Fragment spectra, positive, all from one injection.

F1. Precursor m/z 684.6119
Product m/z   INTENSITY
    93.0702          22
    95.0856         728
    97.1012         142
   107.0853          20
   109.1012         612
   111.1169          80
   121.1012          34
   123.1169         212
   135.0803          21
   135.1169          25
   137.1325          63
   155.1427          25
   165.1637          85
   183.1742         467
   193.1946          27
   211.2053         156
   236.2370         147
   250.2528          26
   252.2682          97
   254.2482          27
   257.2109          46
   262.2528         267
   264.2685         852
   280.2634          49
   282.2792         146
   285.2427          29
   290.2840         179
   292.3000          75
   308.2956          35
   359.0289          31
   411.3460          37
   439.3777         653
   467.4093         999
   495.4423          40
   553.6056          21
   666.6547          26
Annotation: Ion formula C41H82NO6+; adduct and structure open. (p = 1.00). RT 3977 s.
Peak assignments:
- 467.4093 = C29H55O4+
- 439.3777 = C27H51O4+
- 292.3000 = C20H38N+
- 290.2840 = C20H36N+
- 282.2792 = C18H36NO+
- 280.2634 = C18H34NO+
- 264.2685 = C18H34N+
- 262.2528 = C18H32N+
- 257.2109 = C15H29O3+
- 252.2682 = C17H34N+
- 236.2370 = C16H30N+
- 211.2053 = C14H27O+
- 183.1742 = C12H23O+
- 165.1637 = C12H21+
- 137.1325 = C10H17+
- 123.1169 = C9H15+
- 111.1169 = C8H15+
- 109.1012 = C8H13+
- 97.1012 = C7H13+
- 95.0856 = C7H11+

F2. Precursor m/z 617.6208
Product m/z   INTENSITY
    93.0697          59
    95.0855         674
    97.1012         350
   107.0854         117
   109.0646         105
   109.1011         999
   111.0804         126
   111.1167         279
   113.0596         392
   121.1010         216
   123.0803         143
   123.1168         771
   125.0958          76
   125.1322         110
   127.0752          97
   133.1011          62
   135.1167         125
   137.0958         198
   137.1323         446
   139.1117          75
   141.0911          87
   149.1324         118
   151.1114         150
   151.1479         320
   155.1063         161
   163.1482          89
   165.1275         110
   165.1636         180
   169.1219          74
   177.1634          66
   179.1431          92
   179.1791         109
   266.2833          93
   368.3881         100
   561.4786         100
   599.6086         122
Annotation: Level 4: C42H81O2+. RT 3980 s.
Peak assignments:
- 599.6086 = C42H79O+ (loss of H2O)
- 179.1791 = C13H23+
- 179.1431 = C12H19O+
- 177.1634 = C13H21+
- 169.1219 = C10H17O2+
- 165.1636 = C12H21+
- 165.1275 = C11H17O+
- 163.1482 = C12H19+
- 155.1063 = C9H15O2+
- 151.1479 = C11H19+
- 151.1114 = C10H15O+
- 149.1324 = C11H17+
- 141.0911 = C8H13O2+
- 139.1117 = C9H15O+
- 137.1323 = C10H17+
- 137.0958 = C9H13O+
- 135.1167 = C10H15+
- 133.1011 = C10H13+
- 127.0752 = C7H11O2+
- 125.1322 = C9H17+
- 125.0958 = C8H13O+
- 123.1168 = C9H15+
- 123.0803 = C8H11O+
- 121.1010 = C9H13+
- 113.0596 = C6H9O2+
- 111.1167 = C8H15+
- 111.0804 = C7H11O+
- 109.1011 = C8H13+
- 109.0646 = C7H9O+
- 107.0854 = C8H11+
- 97.1012 = C7H13+
- 95.0855 = C7H11+
- 93.0697 = C7H9+

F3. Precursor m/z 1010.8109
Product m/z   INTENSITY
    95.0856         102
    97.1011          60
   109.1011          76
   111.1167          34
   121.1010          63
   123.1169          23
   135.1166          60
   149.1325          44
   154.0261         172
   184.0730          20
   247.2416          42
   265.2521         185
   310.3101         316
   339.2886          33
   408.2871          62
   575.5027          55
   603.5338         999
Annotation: C59H113NO9P+; most likely C59H112NO9P as [M+H]+. No structure assigned. (p = 0.91). RT 4007 s.
Candidates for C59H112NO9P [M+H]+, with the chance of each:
- CCCCCCCCC=CCCCCCCCC(=O)OCC(COP(=O)(O)OCCNC(=O)CCCCCCCCCCCCCCCCC)OC(=O)CCCCCCCC=CCCCCCCCC: 0.44
- none of these: 0.56
Peak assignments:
- 603.5338 = C39H71O4+
- 575.5027 = C37H67O4+
- 310.3101 = C20H40NO+
- 265.2521 = C18H33O+
- 247.2416 = C18H31+
- 154.0261 = C3H9NO4P+
- 149.1325 = C11H17+
- 135.1166 = C10H15+
- 121.1010 = C9H13+
- 109.1011 = C8H13+
- 97.1011 = C7H13+
- 95.0856 = C7H11+

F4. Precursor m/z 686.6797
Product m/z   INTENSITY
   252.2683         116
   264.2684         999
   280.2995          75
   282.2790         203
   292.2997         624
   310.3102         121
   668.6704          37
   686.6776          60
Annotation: [M+H-H2O]+ of Cer 46:2;O2, C46H89NO3 (rule-based lipid annotation). RT 4037 s.
Peak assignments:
- 686.6776 = precursor
- 310.3102 = C20H40NO+
- 292.2997 = C20H38N+
- 282.2790 = C18H36NO+
- 280.2995 = C19H38N+
- 264.2684 = C18H34N+
- 252.2683 = C17H34N+

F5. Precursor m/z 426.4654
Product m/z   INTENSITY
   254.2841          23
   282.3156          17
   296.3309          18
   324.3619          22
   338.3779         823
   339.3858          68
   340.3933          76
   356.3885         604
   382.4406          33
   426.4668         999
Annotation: Ion formula C28H60NO+; adduct and structure open. (p = 0.98). RT 4102 s.
Peak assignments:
- 426.4668 = precursor
- 382.4406 = C26H56N+ (loss of C2H4O)
- 356.3885 = C23H50NO+ (loss of C5H10)
- 340.3933 = C23H50N+ (loss of C5H10O)
- 338.3779 = C23H48N+ (loss of C5H12O)

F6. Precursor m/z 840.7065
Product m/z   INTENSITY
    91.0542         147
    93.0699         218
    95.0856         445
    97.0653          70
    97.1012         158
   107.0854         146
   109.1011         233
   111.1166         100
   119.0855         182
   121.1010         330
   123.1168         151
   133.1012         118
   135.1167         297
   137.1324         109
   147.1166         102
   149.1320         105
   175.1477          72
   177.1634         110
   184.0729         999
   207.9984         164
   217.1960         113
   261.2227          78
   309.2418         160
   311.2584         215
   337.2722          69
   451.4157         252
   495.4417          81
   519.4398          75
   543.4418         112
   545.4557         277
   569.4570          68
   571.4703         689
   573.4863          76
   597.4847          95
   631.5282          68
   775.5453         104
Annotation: triacylglycerol; TG 50:6; C53H90O6; [M+NH4]+. RT 4114 s.
Peak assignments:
- 631.5282 = C40H71O5+
- 597.4847 = C39H65O4+
- 573.4863 = C37H65O4+
- 571.4703 = C37H63O4+
- 569.4570 = C37H61O4+
- 545.4557 = C35H61O4+
- 543.4418 = C35H59O4+
- 519.4398 = C33H59O4+
- 495.4417 = C31H59O4+
- 451.4157 = C29H55O3+
- 337.2722 = C21H37O3+
- 311.2584 = C19H35O3+
- 309.2418 = C19H33O3+
- 261.2227 = C18H29O+
- 217.1960 = C16H25+
- 177.1634 = C13H21+
- 175.1477 = C13H19+
- 149.1320 = C11H17+
- 147.1166 = C11H15+
- 137.1324 = C10H17+
- 135.1167 = C10H15+
- 133.1012 = C10H13+
- 123.1168 = C9H15+
- 121.1010 = C9H13+
- 119.0855 = C9H11+
- 111.1166 = C8H15+
- 109.1011 = C8H13+
- 107.0854 = C8H11+
- 97.1012 = C7H13+
- 97.0653 = C6H9O+
- 95.0856 = C7H11+
- 93.0699 = C7H9+
- 91.0542 = C7H7+

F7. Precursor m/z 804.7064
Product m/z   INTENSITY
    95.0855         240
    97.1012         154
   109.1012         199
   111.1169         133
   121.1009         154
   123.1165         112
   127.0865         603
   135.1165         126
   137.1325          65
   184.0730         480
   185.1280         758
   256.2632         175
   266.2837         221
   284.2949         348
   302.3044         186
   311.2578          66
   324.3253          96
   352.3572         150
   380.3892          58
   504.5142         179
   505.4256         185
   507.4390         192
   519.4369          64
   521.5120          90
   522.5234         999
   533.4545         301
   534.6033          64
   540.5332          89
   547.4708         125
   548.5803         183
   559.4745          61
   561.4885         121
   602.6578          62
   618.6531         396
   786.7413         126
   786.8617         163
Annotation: Level 4: C50H94NO6+. RT 4125 s.
Peak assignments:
- 618.6531 = C42H84NO+
- 602.6578 = C42H84N+
- 561.4885 = C36H65O4+
- 559.4745 = C36H63O4+
- 547.4708 = C35H63O4+
- 540.5332 = C34H70NO3+
- 533.4545 = C34H61O4+
- 522.5234 = C34H68NO2+
- 519.4369 = C33H59O4+
- 507.4390 = C32H59O4+
- 505.4256 = C32H57O4+
- 504.5142 = C34H66NO+
- 380.3892 = C25H50NO+
- 352.3572 = C23H46NO+
- 324.3253 = C21H42NO+
- 311.2578 = C19H35O3+
- 302.3044 = C18H40NO2+
- 284.2949 = C18H38NO+
- 266.2837 = C18H36N+
- 256.2632 = C16H34NO+
- 184.0730 = C9H12O4+•
- 137.1325 = C10H17+
- 135.1165 = C10H15+
- 123.1165 = C9H15+
- 121.1009 = C9H13+
- 111.1169 = C8H15+
- 109.1012 = C8H13+
- 97.1012 = C7H13+
- 95.0855 = C7H11+

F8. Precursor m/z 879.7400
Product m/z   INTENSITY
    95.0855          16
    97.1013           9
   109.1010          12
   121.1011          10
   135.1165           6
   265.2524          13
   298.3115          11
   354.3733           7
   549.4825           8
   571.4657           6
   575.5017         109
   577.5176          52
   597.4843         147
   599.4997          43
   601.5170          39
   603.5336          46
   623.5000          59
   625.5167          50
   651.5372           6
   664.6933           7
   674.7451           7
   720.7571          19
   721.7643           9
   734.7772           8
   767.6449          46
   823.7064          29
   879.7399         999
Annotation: C55H100NaO6+; most likely C55H100O6 as [M+Na]+. No structure assigned. Class: Glycerolipids. (p = 0.96). RT 4255 s.
Peak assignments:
- 879.7399 = precursor
- 623.5000 = C39H68NaO4+
- 571.4657 = C35H64NaO4+
- 549.4825 = C33H66NaO4+
- 265.2524 = C18H33O+
- 135.1165 = C10H15+
- 121.1011 = C9H13+
- 109.1010 = C8H13+
- 97.1013 = C7H13+
- 95.0855 = C7H11+

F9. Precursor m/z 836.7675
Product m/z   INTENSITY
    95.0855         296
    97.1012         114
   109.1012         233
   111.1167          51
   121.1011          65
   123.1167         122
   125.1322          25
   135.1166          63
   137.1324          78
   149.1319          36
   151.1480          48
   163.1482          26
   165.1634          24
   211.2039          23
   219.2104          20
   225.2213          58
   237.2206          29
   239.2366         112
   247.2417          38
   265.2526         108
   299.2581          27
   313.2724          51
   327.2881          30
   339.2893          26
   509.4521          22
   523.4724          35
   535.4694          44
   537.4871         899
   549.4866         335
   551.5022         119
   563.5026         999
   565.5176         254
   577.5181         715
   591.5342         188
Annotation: Lipid: TG 49:1 (C52H98O6, [M+NH4]+). RT 4260 s.
Peak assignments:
- 591.5342 = C38H71O4+
- 577.5181 = C37H69O4+
- 565.5176 = C36H69O4+
- 563.5026 = C36H67O4+
- 551.5022 = C35H67O4+
- 549.4866 = C35H65O4+
- 537.4871 = C34H65O4+
- 535.4694 = C34H63O4+
- 313.2724 = C19H37O3+
- 265.2526 = C18H33O+
- 239.2366 = C16H31O+
- 225.2213 = C15H29O+
- 151.1480 = C11H19+
- 137.1324 = C10H17+
- 135.1166 = C10H15+
- 123.1167 = C9H15+
- 121.1011 = C9H13+
- 111.1167 = C8H15+
- 109.1012 = C8H13+
- 97.1012 = C7H13+
- 95.0855 = C7H11+

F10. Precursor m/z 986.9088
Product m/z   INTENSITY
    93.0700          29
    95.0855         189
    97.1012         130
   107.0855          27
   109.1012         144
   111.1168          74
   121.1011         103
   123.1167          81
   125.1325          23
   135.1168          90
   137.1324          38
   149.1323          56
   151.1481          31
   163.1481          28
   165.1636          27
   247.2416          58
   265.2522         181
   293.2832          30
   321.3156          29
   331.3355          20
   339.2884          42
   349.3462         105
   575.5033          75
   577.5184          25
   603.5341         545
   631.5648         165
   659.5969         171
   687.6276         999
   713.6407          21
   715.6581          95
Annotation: triacylglycerol; TG 60:3; C63H116O6; [M+NH4]+. RT 4397 s.
Peak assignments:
- 715.6581 = C47H87O4+
- 687.6276 = C45H83O4+
- 659.5969 = C43H79O4+
- 631.5648 = C41H75O4+
- 603.5341 = C39H71O4+
- 575.5033 = C37H67O4+
- 349.3462 = C24H45O+
- 339.2884 = C21H39O3+
- 265.2522 = C18H33O+
- 247.2416 = C18H31+
- 149.1323 = C11H17+
- 135.1168 = C10H15+
- 123.1167 = C9H15+
- 121.1011 = C9H13+
- 111.1168 = C8H15+
- 109.1012 = C8H13+
- 97.1012 = C7H13+
- 95.0855 = C7H11+

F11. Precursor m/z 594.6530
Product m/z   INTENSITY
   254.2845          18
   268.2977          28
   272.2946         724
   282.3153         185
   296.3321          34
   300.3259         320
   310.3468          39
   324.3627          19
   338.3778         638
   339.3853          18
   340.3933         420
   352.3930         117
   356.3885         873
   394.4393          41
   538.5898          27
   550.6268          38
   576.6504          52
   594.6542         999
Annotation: Ion formula C40H84NO+; adduct and structure open. Class: Organonitrogen compounds. (p = 0.97). RT 4405 s.
Peak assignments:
- 594.6542 = precursor
- 550.6268 = C38H80N+ (loss of C2H4O)
- 394.4393 = C27H56N+
- 356.3885 = C23H50NO+
- 352.3930 = C24H50N+
- 340.3933 = C23H50N+
- 338.3778 = C23H48N+
- 310.3468 = C21H44N+
- 300.3259 = C19H42NO+
- 282.3153 = C19H40N+
- 272.2946 = C17H38NO+

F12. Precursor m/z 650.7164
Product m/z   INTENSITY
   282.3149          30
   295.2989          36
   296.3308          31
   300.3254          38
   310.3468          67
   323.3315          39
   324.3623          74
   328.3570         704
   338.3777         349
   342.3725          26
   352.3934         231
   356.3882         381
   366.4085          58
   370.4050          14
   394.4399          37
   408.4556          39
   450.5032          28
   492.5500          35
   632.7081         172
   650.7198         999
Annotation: Ion formula probably C44H92NO+. (p = 0.68). RT 4493 s.
Peak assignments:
- 650.7198 = precursor
- 632.7081 = C44H90N+ (loss of H2O)
- 492.5500 = C34H70N+
- 408.4556 = C28H58N+
- 394.4399 = C27H56N+
- 366.4085 = C25H52N+
- 356.3882 = C23H50NO+
- 352.3934 = C24H50N+
- 338.3777 = C23H48N+
- 328.3570 = C21H46NO+
- 324.3623 = C22H46N+
- 323.3315 = C22H43O+
- 310.3468 = C21H44N+
- 300.3254 = C19H42NO+
- 296.3308 = C20H42N+
- 295.2989 = C20H39O+
- 282.3149 = C19H40N+

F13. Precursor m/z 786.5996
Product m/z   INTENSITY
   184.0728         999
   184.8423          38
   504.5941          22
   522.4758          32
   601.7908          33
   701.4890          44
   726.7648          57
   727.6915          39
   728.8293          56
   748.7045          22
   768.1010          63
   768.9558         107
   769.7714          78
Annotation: Lipid: PC 36:2 (C44H84NO8P, [M+H]+). RT 5060 s.
Peak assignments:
- 184.0728 = C5H15NO4P+

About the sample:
Source: Homo sapiens
Mass spectrometer: LTQ Orbitrap Velos
Treatment: icMERS-CoV infection
Method: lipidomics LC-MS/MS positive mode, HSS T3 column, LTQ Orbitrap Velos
Material: primary human airway epithelial cells
Time: 24 h
Data set: Primary human airway epithelial cells lipidome response to an icMERS coronavirus MHAE003
